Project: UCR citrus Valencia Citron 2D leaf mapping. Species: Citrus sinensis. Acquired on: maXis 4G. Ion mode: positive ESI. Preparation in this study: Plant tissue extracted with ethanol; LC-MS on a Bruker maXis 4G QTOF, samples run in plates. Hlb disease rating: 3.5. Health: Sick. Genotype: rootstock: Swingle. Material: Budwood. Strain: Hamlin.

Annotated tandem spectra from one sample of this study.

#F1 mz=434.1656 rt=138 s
151.040:999[C8H7O3+] 313.091:450[C14H17O8+] 295.084:228 169.050:142[C8H9O4+] 152.043:92 145.052:67 415.103:65 283.061:60 284.064:51[C8H14NO10+] 311.064:41
Best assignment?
C18H28NO11+; most likely C18H24O11 as [M+NH4]+. No structure assigned. Confidence 0.96.
Candidates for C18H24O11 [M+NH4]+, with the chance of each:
COc1cc(C(=O)OCC2OC(OC(C)(C)C(=O)O)C(O)C(O)C2O)ccc1O (in silico) (0.21)
other (0.79)

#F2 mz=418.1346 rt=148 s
145.049:999[C6H9O4+] 153.054:679[C8H9O3+] 127.039:576[C6H7O3+] 249.062:292[C9H13O8+] 231.048:259[C9H11O7+] 159.028:201[C6H7O5+] 105.019:172[C3H5O4+] 85.028:168[C4H5O2+] 97.027:160[C5H5O2+] 121.030:92
Best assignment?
C17H24NO11+; most likely C17H20O11 as [M+NH4]+. No structure assigned. Confidence 0.97.
Candidates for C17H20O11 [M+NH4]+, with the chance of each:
COC(=O)c1ccccc1OC1OC(COC(=O)CC(=O)O)C(O)C(O)C1O (in silico) (0.11)
other (0.89)

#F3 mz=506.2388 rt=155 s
471.202:999[C26H31O8+ (loss of H2O + NH3)] 425.196:599[C25H29O6+ (loss of CH7NO3)] 375.176:378[C21H27O6+] 161.061:219[C10H9O2+] 426.202:180 472.200:164[C25H30NO8+ (loss of CH6O)] 376.181:141 427.206:114 453.192:113[C26H29O7+ (loss of 2 H2O + NH3)] 95.013:101[C5H3O2+]
What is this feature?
C26H36NO9+; most likely C26H32O9 as [M+NH4]+. No structure assigned. Confidence 0.95.
Candidates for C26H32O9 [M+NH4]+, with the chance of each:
Limonoate A-ring-lactone, CC1(C)OC2CC(=O)OCC23C1CC(=O)C1(C)C3CCC(C)(C(O)c2ccoc2)C12OC2C(=O)O (0.07)
CC1(C)OC(=O)CC(O)C2(C)C1CC(=O)C1(C)C2C(O)CC2(C)C(c3ccoc3)OC(=O)C3OC321 (0.04)
other (0.89)

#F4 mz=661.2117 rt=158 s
177.054:999[C10H9O3+] 145.028:258[C9H5O2+] 337.103:253 355.117:235[C20H19O6+] 373.133:187[C13H25O12+] 338.105:108 293.077:105 325.106:98[C19H17O5+] 149.063:81 356.122:78
Annotation?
Ion formula C32H37O15+; adduct and structure open. Confidence 0.98.

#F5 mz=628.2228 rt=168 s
303.087:999[C16H15O6+] 449.146:210 304.090:190 153.019:149[C7H5O4+] 465.140:141[C22H25O11+] 611.199:125[C28H35O15+ (loss of NH3)] 85.029:110[C4H5O2+] 177.056:104[C10H9O3+] 129.054:71[C6H9O3+] 147.064:56[C6H11O4+]
Identity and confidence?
Ion formula C28H38NO15+; adduct and structure open. Confidence 1.00.

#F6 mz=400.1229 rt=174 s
152.070:999[C8H10NO2+] 134.059:628[C8H8NO+] 153.072:109 135.065:87 249.061:70[C9H13O8+] 132.049:66 217.089:46 145.045:43 275.050:42 98.972:38
What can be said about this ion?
C17H22NO10+; most likely C17H21NO10 as [M+H]+. No structure assigned. Confidence 0.93.
Candidates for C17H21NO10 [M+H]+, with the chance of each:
CNc1ccccc1C(=O)OC1OC(COC(=O)CC(=O)O)C(O)C(O)C1O (in silico) (0.14)
other (0.86)

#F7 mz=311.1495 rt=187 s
149.096:999[C10H13O+] 121.101:703[C9H13+] 293.140:413[C16H21O5+ (loss of H2O)] 311.154:413 167.107:319[C10H15O2+] 93.070:171[C7H9+] 127.037:133[C6H7O3+] 85.028:103[C4H5O2+] 309.139:95 122.103:88
What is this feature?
Ion formula C16H23O6+; adduct and structure open. May be an in-source fragment. Confidence 1.00.

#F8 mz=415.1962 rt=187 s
121.102:999[C9H13+] 167.105:817[C10H15O2+] 311.145:766 149.096:704[C10H13O+] 93.070:390[C7H9+] 119.086:317[C9H11+] 122.104:191 293.138:168[C16H21O5+] 294.145:163 189.101:152
Annotation?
Ion formula C20H31O9+; adduct and structure open. Confidence 0.99.

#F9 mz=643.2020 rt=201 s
355.118:999[C20H19O6+] 337.107:647[C20H17O5+] 517.169:269[C26H29O11+] 325.106:221[C19H17O5+] 201.055:201[C12H9O3+] 305.082:198[C19H13O4+] 356.120:141 137.057:135 338.111:128 518.173:94
What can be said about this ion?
Ion formula C32H35O14+; adduct and structure open. Confidence 0.98.

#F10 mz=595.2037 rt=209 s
287.090:999[C16H15O5+] 555.219:881 337.105:760[C20H17O5+] 288.097:438 449.138:392 129.055:323[C6H9O3+] 263.056:320[C13H11O6+] 207.068:281 85.028:199[C4H5O2+] 397.133:187[C15H25O12+]
What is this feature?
Ion formula C28H35O14+; adduct and structure open. Confidence 0.93.
Candidates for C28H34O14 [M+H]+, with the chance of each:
2',6'-Dihydroxy-4-methoxychalcone-4'-O-neohesperid, COc1ccc(C=CC(=O)c2c(O)cc(OC3OC(CO)C(O)C(O)C3OC3OC(C)C(O)C(O)C3O)cc2O)cc1 (0.12)
other (0.88)

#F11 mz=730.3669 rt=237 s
713.339:999[C37H45N8O7+ (loss of NH3)] 714.347:734 728.395:699 685.339:312 615.322:195 502.234:139 715.338:129 159.093:125 686.347:121 339.168:119
Annotation?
Ion formula C37H48N9O7+; adduct and structure open. This ion alone may not settle the call. Confidence 0.92.

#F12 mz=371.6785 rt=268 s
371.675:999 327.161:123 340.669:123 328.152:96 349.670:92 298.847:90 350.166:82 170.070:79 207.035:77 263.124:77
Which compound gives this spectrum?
No annotation.

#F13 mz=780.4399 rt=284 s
780.441:999[precursor] 256.144:187[C15H18N3O+] 397.221:173 284.141:143 159.091:58[C10H11N2+] 200.102:53[C8H14N3O3+] 510.307:53 596.317:42 125.069:39 667.362:38[C38H47N6O5+]
Best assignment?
C39H58N9O8+; most likely C39H57N9O8 as [M+H]+. No structure assigned. Class: Carboxylic acids and derivatives. Confidence 0.94.

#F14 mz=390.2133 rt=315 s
373.186:999[C18H29O8+ (loss of NH3)] 187.095:270[C9H15O4+] 374.190:185 111.043:136[C6H7O2+] 188.106:77[C12H14NO+] 390.219:56 388.132:33 387.035:31 165.206:30 324.251:30
Best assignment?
C18H32NO8+; most likely C18H28O8 as [M+NH4]+. No structure assigned. Confidence 0.94.
Candidates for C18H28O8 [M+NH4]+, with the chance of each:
O=C1CCCCC(=O)OCCCOC(=O)CCCCC(=O)OCCCO1 (in silico) (0.09)
CC1COC(=O)CCCCC(=O)OC(C)COC(=O)CCCCC(=O)O1 (in silico) (0.05)
CC1COC(=O)CCCCC(=O)OCC(C)OC(=O)CCCCC(=O)O1 (in silico) (0.03)
other (0.83)

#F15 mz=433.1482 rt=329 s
433.151:999[precursor] 403.101:598[C20H19O9+ (loss of C2H6)] 404.105:160 418.129:113 211.026:60 314.075:56 387.085:54 373.052:50 173.078:49 345.059:47[C17H13O8+ (loss of C5H12O)]
Best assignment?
C22H25O9+; most likely C22H24O9 as [M+H]+. No structure assigned. Confidence 0.90.
Candidates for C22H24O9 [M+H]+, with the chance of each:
Agecorynin C, COc1cc(OC)c(-c2cc(=O)c3c(OC)c(OC)c(OC)c(OC)c3o2)cc1OC (0.08)
COc1c(O)ccc2c(C3OC(CO)C(O)C(O)C3O)c3cc(C)cc(O)c3c(O)c12 (0.03)
other (0.89)

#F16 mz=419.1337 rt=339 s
419.134:999[precursor] 389.085:400[C19H17O9+ (loss of C2H6)] 404.109:163 361.089:138[C18H17O8+ (loss of C3H6O)] 390.092:121 346.071:115 343.083:73[C18H15O7+ (loss of C3H8O2)] 328.057:66 165.058:55 300.063:51
Identity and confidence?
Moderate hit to 5-Hydroxy-3,6,7,8,3',4'-hexamethoxyflavone, COc1ccc(-c2oc3c(OC)c(OC)c(OC)c(O)c3c(=O)c2OC)cc1OC; C21H22O9 as [M+H]+. The formula is firmer than the structure.

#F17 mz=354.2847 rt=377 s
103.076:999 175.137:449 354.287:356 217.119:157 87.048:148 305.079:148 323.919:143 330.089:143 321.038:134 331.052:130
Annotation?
No annotation.

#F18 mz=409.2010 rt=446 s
165.017:999[C8H5O4+] 409.203:687[precursor] 353.138:429[C21H21O5+ (loss of C4H8)] 166.023:219 183.029:213[C8H7O5+] 189.127:117[C13H17O+] 168.090:108 199.069:108 157.092:84 221.080:84[C12H13O4+]
Identity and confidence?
C25H29O5+; most likely C25H28O5 as [M+H]+. No structure assigned. Class: Flavonoids. Confidence 0.93.
Candidates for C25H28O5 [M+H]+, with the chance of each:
Euchrestaflavanone A, CC(C)=CCc1cc(C2CC(=O)c3c(O)cc(O)c(CC=C(C)C)c3O2)ccc1O (0.08)
Sophoraflavanone a, CC(C)=CCCC(C)=CCc1c(O)cc(O)c2c1OC(c1ccc(O)cc1)CC2=O (0.04)
other (0.88)

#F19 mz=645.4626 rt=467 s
98.983:999[H4O4P+] 116.995:122 323.232:115[C16H36O4P+] 211.108:97[C8H20O4P+] 324.232:81 113.134:74[C8H17+] 645.460:50[precursor] 120.971:38 305.827:35 98.959:31
What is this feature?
Ion formula C32H71O8P2+; adduct and structure open. Confidence 0.90.
Candidates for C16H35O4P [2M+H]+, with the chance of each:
Bis(2-ethylhexyl) phosphate, CCCCC(CC)COP(=O)(O)OCC(CC)CCCC (0.25)
bis(6-methylheptyl) hydrogen phosphate, CC(C)CCCCCOP(=O)(O)OCCCCCC(C)C (0.04)
other (0.71)

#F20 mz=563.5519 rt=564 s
282.279:999[C18H36NO+] 283.283:171 265.253:114[C18H33O+] 247.242:55[C18H31+] 304.259:39 135.117:37 149.131:34 97.101:32 299.087:29 83.084:28
What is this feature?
Ion formula C36H71N2O2+; adduct and structure open. Confidence 1.00.
